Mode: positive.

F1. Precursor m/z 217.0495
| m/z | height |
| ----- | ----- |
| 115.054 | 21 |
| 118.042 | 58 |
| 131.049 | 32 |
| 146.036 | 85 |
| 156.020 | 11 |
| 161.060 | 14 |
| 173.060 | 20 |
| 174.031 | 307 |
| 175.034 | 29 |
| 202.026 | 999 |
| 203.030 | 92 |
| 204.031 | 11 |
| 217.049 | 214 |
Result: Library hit: Bergapten; C12H8O4; [M+H]+; COc1c2ccoc2cc2oc(=O)ccc12. The isomer Isobergaptene (COc1cc2occc2c2oc(=O)ccc12) fits about as well. (Phenylpropanoids and polyketides > Coumarins and derivatives). RT 5.2 min.
Fragment ions: m/z 115.054 C9H7+ (C3H2O4 lost); m/z 131.049 C9H7O+ (C3H2O3 lost); m/z 161.060 C10H9O2+ (C2O2 lost); m/z 173.060 C11H9O2+ (CO2 lost); m/z 174.031 C10H6O3+•; m/z 202.026 C11H6O4+•; m/z 217.049 C12H9O4+ precursor

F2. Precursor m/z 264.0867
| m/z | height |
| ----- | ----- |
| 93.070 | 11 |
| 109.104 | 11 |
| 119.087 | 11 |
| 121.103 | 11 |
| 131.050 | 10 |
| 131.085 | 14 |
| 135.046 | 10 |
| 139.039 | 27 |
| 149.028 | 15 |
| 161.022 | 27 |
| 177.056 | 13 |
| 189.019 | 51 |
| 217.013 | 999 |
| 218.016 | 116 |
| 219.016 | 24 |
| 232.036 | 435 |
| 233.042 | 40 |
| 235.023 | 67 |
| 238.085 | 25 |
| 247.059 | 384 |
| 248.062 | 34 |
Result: [M+NH4]+ of Isopimpinellin (C13H10O5); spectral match. COc1c2ccoc2c(OC)c2oc(=O)ccc12. (Coumarins and derivatives). RT 5.3 min.
Fragment ions: m/z 232.036 C12H8O5+•; m/z 247.059 C13H11O5+ (NH3 lost)

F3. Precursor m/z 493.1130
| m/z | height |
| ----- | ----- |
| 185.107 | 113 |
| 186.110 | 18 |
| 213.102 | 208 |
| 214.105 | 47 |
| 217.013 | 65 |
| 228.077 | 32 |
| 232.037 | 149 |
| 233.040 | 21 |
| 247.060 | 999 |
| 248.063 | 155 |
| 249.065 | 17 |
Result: Composition C26H21O10+; not identified further. Likely class: Coumarins and derivatives. (p = 0.98). RT 5.3 min.
Fragment ions: m/z 232.037 C12H8O5+•; m/z 247.060 C13H11O5+

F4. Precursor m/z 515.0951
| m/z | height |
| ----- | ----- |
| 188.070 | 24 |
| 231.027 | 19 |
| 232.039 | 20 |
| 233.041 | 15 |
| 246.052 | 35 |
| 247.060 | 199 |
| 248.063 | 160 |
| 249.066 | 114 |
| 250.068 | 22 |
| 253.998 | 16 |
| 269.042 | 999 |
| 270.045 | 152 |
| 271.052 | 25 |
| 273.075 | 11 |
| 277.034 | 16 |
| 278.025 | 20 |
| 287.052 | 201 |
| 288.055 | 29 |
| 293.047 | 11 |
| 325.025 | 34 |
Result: Composition C26H20NaO10+; not identified further. Another ion of the same compound would help confirm this. (p = 0.96). RT 5.2 min.
Fragment ions: m/z 247.060 C13H11O5+; m/z 269.042 C13H10NaO5+; m/z 287.052 C13H12NaO6+

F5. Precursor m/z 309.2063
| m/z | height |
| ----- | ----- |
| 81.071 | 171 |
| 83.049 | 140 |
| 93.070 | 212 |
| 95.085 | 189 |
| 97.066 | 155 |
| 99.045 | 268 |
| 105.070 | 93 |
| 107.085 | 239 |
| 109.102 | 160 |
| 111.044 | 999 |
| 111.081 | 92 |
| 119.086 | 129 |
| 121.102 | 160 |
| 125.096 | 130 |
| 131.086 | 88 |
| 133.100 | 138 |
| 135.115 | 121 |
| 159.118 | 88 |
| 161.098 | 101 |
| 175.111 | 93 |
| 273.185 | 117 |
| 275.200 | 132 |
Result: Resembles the [M+H-H2O]+ spectrum of FA 18:3;O2 (m/z 293.2111); the precursor differs by +O. That gives C18H29O4+. The formula is firmer than the structure. RT 5.3 min.
Fragment ions: m/z 81.071 C6H9+; m/z 83.049 C5H7O+; m/z 93.070 C7H9+; m/z 95.085 C7H11+; m/z 99.045 C5H7O2+; m/z 105.070 C8H9+; m/z 107.085 C8H11+; m/z 109.102 C8H13+; m/z 111.044 C6H7O2+ (C12H22O2 lost); m/z 111.081 C7H11O+ (C11H18O3 lost); m/z 119.086 C9H11+ (C9H18O4 lost); m/z 121.102 C9H13+ (C9H16O4 lost); m/z 125.096 C8H13O+ (C10H16O3 lost); m/z 131.086 C10H11+ (C8H18O4 lost); m/z 133.100 C10H13+ (C8H16O4 lost)

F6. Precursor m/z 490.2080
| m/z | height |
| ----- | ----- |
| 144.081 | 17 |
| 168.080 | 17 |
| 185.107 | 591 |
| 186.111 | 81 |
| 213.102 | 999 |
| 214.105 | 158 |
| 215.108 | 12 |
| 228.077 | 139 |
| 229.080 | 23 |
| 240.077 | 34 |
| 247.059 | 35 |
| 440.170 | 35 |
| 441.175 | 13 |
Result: Likely formula C26H27N5O5 ([M+H]+, ion C26H28N5O5+). Likely class: Diazanaphthalenes. (p = 0.97). RT 5.3 min.
Fragment ions: m/z 185.107 C12H13N2+; m/z 213.102 C13H13N2O+; m/z 228.077 C12H10N3O2+
Chance of each structure for C26H27N5O5 [M+H]+: COC1(C)N=C(O)C(CC2(O)c3ccccc3N3C(=O)C(C)(C)NC32)n2c1nc1ccccc1c2=O (in silico): 0.22; other: 0.78

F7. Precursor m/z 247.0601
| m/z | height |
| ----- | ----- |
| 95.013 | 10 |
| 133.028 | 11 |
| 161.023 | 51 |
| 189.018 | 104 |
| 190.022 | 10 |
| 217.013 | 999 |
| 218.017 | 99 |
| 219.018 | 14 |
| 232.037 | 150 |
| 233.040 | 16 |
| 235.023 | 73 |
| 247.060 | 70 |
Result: Isopimpinellin, C13H10O5, [M+H]+, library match (level 2). SMILES COc1c2ccoc2c(OC)c2oc(=O)ccc12. Belongs to Coumarins and derivatives. Co-elutes with F2, which gives this ion as a fragment: possibly formed in the source. RT 5.2 min.
Fragment ions: m/z 95.013 C5H3O2+ (C8H8O3 lost); m/z 133.028 C8H5O2+ (C5H6O3 lost); m/z 161.023 C9H5O3+ (C4H6O2 lost); m/z 232.037 C12H8O5+•; m/z 247.060 C13H11O5+ precursor

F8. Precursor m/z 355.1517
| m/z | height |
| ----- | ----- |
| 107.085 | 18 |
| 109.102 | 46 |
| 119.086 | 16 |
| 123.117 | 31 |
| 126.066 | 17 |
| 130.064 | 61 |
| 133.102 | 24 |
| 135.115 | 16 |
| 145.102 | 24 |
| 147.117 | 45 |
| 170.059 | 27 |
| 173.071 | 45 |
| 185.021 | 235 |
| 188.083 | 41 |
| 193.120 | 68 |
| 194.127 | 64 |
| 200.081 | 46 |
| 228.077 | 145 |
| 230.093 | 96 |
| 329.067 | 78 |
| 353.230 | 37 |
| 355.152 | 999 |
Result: Likely formula C19H24O5 ([M+Na]+, ion C19H24NaO5+). (p = 0.93). RT 5.2 min.
Fragment ions: m/z 107.085 C8H11+; m/z 109.102 C8H13+; m/z 119.086 C9H11+; m/z 123.117 C9H15+; m/z 133.102 C10H13+; m/z 145.102 C11H13+; m/z 147.117 C11H15+; m/z 185.021 C9H6NaO3+ (C10H18O2 lost); m/z 188.083 C12H12O2+•; m/z 193.120 C10H18NaO2+ (C9H6O3 lost); m/z 200.081 C11H13NaO2+•; m/z 355.152 C19H24NaO5+ precursor
Chance of each structure for C19H24O5 [M+Na]+: Marmin, CC(=CCOc1ccc2ccc(=O)oc2c1)CCC(O)C(C)(C)O: 0.50; other: 0.50

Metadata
Source given for the study: food metagenome
Acquired on: maXis
Preparation in this study: Standard ethanol extraction; C18 reversed-phase UHPLC; Bruker maXis Impact QTOF, positive polarity data-dependent LC-MS/MS.
This injection: method: dilution 1x; extract: ethanol
Project: GFOP - Food - Plate16 fruit/veg
